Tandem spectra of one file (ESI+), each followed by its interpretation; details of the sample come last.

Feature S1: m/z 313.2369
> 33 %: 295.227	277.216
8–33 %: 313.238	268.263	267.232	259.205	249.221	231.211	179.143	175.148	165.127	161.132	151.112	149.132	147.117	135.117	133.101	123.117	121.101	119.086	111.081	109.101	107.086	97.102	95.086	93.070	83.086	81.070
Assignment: Fragment formulas: 295.227 C18H31O3+, 277.216 C18H29O2+, 231.211 C17H27+, 109.101 C8H13+, 95.086 C7H11+, 81.070 C6H9+. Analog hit: FA 18:2;O3 | [M+H-H2O]+ | delta +2.0157 | +H2. Ion formula C18H33O4+. Likely change: two more hydrogens (a reduced form). The link is tentative. RT 10.0 min.

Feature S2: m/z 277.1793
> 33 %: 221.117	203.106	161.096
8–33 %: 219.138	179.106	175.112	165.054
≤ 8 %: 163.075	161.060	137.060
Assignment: Peaks explained: 221.117 C13H17O3+, 203.106 C13H15O2+, 165.054 C9H9O3+, 161.096 C11H13O+. Composition C17H25O3+; not identified further. RT 10.3 min.
Candidates for C17H24O3 [M+H]+, with the chance of each: CC(C)(C)C1=CC(=CC(=O)CO)C=C(C(C)(C)C)C1=O 10%; none of these 90%

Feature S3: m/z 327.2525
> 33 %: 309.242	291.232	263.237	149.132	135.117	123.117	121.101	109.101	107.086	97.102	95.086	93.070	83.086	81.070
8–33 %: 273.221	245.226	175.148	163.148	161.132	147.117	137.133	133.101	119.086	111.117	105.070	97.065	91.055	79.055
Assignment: Assigned ions: 291.232 C19H31O2+, 95.086 C7H11+, 81.070 C6H9+. Composition C19H35O4+; not identified further. RT 9.9 min.

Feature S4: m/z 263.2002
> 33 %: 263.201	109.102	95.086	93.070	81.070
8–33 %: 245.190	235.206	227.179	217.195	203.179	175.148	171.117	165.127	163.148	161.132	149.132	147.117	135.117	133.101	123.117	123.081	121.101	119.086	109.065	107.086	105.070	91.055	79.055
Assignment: Main product ions: 109.102 C8H13+, 95.086 C7H11+, 93.070 C7H9+, 81.070 C6H9+. Composition C17H27O2+; not identified further. RT 9.9 min.

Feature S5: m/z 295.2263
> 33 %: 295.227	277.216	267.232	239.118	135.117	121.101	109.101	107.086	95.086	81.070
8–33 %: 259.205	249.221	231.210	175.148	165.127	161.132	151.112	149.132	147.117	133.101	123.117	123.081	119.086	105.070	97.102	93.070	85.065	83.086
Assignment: Fragment formulas: 277.216 C18H29O2+, 109.101 C8H13+, 95.086 C7H11+, 81.070 C6H9+. Composition C18H31O3+; not identified further. RT 10.0 min.

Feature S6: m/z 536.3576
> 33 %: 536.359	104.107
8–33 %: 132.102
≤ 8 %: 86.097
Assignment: Peaks explained: 132.102 C6H14NO2+, 104.107 C5H14NO+. Formula only (level 4): ion C30H50NO7+; adduct uncertain. RT 10.0 min.

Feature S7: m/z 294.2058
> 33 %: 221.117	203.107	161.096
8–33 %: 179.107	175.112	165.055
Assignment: Main product ions: 221.117 C13H17O3+, 179.107 C11H15O2+, 175.112 C12H15O+, 165.055 C9H9O3+, 161.096 C11H13O+. Composition C17H28NO3+; not identified further. Likely class: Benzene and substituted derivatives. RT 10.4 min.

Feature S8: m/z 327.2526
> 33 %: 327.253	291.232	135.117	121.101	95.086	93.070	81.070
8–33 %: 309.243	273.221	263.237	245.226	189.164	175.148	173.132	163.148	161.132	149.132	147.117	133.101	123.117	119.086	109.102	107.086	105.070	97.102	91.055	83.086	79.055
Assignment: Fragment formulas: 291.232 C19H31O2+, 135.117 C10H15+, 107.086 C8H11+, 95.086 C7H11+, 93.070 C7H9+, 81.070 C6H9+. Composition C19H35O4+; not identified further. RT 10.4 min.

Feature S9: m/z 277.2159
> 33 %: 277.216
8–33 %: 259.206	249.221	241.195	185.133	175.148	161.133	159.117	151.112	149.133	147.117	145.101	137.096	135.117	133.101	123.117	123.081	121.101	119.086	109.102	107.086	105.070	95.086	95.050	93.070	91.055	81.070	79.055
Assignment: Assigned ions: 107.086 C8H11+, 95.086 C7H11+, 93.070 C7H9+, 81.070 C6H9+. Composition C18H29O2+; not identified further. RT 9.9 min.

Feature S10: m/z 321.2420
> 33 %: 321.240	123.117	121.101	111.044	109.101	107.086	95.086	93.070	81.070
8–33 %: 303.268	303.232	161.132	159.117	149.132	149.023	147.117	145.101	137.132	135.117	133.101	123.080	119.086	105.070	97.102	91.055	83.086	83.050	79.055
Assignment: Peaks explained: 95.086 C7H11+, 81.070 C6H9+. Tentative: 6-Oxocativic acid (C20H32O3, [M+H]+), CC1=CC(=O)C2C(C)(C)CCCC2(C)C1CCC(C)CC(=O)O, or a close isomer. Could also be CC1=C(CCC(C)CC(=O)O)C2(C)CCCC(C)(C)C2C(=O)C1. Belongs to Prenol lipids. RT 10.2 min.

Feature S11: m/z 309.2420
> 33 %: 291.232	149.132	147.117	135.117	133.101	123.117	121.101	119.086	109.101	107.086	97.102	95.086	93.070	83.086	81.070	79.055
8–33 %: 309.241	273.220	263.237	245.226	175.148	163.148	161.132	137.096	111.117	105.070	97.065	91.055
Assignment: Fragments: 95.086 C7H11+, 81.070 C6H9+. Composition C19H33O3+; not identified further. RT 10.5 min.

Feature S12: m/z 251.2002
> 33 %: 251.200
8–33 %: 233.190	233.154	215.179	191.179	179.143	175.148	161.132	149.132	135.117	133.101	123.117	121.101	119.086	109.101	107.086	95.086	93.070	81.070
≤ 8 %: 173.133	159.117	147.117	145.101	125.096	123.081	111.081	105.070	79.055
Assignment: Main product ions: 95.086 C7H11+, 81.070 C6H9+. Composition C16H27O2+; not identified further. RT 9.9 min.

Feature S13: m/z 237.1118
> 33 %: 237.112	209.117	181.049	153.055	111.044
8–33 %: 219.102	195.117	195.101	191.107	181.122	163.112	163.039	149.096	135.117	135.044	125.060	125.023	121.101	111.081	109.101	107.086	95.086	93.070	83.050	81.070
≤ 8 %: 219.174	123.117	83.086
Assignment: Fragment formulas: 209.117 C12H17O3+, 181.049 C9H9O4+, 153.055 C8H9O3+, 111.044 C6H7O2+. Composition C13H17O4+; not identified further. RT 10.4 min.

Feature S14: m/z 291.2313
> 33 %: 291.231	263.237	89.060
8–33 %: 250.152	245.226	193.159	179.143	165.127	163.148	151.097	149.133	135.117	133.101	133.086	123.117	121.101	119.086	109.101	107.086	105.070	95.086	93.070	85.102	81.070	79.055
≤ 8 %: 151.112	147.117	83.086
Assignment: Assigned ions: 95.086 C7H11+, 85.102 C6H13+, 81.070 C6H9+. Composition C19H31O2+; not identified further. RT 10.3 min.

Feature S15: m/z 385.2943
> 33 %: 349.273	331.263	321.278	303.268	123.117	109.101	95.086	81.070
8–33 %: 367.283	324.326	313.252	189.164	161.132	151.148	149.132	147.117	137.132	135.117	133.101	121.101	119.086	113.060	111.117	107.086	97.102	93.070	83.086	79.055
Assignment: Peaks explained: 95.086 C7H11+, 81.070 C6H9+. Composition C22H41O5+; not identified further. RT 10.4 min.

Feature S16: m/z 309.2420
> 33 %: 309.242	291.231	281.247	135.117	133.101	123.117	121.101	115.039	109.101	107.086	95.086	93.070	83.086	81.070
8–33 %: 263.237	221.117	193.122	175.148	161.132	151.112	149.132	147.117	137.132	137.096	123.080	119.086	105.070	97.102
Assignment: Assigned ions: 109.101 C8H13+, 95.086 C7H11+, 81.070 C6H9+. Composition C19H33O3+; not identified further. RT 10.2 min.

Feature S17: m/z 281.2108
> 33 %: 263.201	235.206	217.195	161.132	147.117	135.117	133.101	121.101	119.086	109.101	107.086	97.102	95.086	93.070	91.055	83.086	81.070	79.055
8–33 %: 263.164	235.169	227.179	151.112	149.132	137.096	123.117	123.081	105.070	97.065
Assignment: Main product ions: 263.201 C17H27O2+, 93.070 C7H9+. Composition C17H29O3+; not identified further. RT 10.0 min.

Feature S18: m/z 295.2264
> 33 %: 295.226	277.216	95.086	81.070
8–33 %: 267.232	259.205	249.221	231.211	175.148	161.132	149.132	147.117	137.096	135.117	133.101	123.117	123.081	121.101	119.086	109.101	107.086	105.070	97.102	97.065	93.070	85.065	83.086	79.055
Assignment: Peaks explained: 277.216 C18H29O2+, 95.086 C7H11+, 81.070 C6H9+. Composition C18H31O3+; not identified further. RT 9.9 min.

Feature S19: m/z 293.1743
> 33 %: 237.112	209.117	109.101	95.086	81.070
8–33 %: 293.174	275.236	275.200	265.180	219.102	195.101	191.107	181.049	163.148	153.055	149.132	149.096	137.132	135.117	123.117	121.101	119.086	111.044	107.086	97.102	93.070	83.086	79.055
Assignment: Main product ions: 237.112 C13H17O4+, 209.117 C12H17O3+, 109.101 C8H13+, 95.086 C7H11+, 83.086 C6H11+, 81.070 C6H9+. Composition C17H25O4+; not identified further. RT 10.2 min.

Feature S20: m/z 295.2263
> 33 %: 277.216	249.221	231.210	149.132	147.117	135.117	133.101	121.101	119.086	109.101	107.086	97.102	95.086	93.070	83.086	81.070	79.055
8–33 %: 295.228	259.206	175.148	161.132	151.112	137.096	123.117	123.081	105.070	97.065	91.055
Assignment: Fragments: 135.117 C10H15+, 95.086 C7H11+, 93.070 C7H9+, 81.070 C6H9+. Composition C18H31O3+; not identified further. RT 10.2 min.

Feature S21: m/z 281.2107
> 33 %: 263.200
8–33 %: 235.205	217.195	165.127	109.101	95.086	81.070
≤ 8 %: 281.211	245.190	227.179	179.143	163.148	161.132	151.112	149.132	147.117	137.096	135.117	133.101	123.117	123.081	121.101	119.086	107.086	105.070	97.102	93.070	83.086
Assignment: Assigned ions: 263.200 C17H27O2+, 235.205 C16H27O+, 95.086 C7H11+. Composition C17H29O3+; not identified further. RT 9.9 min.

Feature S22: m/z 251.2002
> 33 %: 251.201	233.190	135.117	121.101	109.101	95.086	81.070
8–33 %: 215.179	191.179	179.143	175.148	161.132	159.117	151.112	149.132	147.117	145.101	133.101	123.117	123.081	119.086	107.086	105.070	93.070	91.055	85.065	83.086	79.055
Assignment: Main product ions: 109.101 C8H13+, 95.086 C7H11+, 81.070 C6H9+. Composition C16H27O2+; not identified further. Likely class: Fatty Acyls. RT 9.9 min.

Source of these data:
Source given for the study: environmental samples
Mass spectrometer: Q Exactive
Study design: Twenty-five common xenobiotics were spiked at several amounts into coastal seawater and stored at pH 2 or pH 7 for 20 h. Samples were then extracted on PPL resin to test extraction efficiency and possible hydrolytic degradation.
This injection: material: seawater extracted on PPL resin; time: 20 h; treatment: xenobiotic mix spike; setting: coastal seawater pier; storage ph: 7; dose: 0 ng
Dataset: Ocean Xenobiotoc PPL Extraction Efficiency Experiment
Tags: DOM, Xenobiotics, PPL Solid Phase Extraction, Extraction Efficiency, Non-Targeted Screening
